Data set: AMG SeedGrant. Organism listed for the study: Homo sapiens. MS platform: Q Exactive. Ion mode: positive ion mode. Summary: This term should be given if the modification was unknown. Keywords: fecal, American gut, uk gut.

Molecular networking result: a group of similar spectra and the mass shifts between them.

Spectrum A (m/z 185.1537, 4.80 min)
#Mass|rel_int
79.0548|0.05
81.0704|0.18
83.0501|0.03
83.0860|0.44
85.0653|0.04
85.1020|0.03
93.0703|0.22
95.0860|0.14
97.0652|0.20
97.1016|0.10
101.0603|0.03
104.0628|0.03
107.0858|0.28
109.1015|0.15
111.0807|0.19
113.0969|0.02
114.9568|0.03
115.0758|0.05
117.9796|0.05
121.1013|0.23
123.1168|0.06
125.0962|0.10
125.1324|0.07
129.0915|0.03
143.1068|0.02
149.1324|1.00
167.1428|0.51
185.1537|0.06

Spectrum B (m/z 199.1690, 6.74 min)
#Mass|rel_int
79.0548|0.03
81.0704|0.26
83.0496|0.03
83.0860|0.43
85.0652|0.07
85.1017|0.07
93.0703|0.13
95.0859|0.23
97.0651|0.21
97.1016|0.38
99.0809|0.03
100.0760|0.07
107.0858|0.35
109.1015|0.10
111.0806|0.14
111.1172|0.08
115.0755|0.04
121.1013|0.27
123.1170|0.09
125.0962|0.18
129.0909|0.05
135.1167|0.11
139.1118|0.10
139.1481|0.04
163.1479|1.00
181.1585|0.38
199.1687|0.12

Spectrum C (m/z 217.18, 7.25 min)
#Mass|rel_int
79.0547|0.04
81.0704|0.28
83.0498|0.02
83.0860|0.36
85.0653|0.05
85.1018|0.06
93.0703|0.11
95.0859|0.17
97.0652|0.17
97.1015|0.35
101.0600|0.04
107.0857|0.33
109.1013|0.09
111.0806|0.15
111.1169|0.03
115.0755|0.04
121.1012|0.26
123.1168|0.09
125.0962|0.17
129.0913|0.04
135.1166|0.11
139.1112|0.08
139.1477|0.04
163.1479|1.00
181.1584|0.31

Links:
C - B: 18.0110 (+H2O)
B - A: 14.0152 (+CH2)

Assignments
C: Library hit: 3-hydroxylauric acid; C12H24O3; [M+H]+; CCCCCCCCCC(O)CC(=O)O. Lipid shorthand: FA 12:0;O. The spectrum does not place double bonds or branches.
B: 3-hydroxylauric acid, C12H24O3, [M+H-H2O]+, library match (level 2). SMILES CCCCCCCCCC(O)CC(=O)O The spectrum does not place double bonds or branches.
A: Neutral formula C11H20O2 ([M+H]+); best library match delta-Undecalactone, SMILES CCCCCCC1CCCC(=O)O1. The isomer gamma-Undecalactone (CCCCCCCC1CCC(=O)O1) fits about as well.
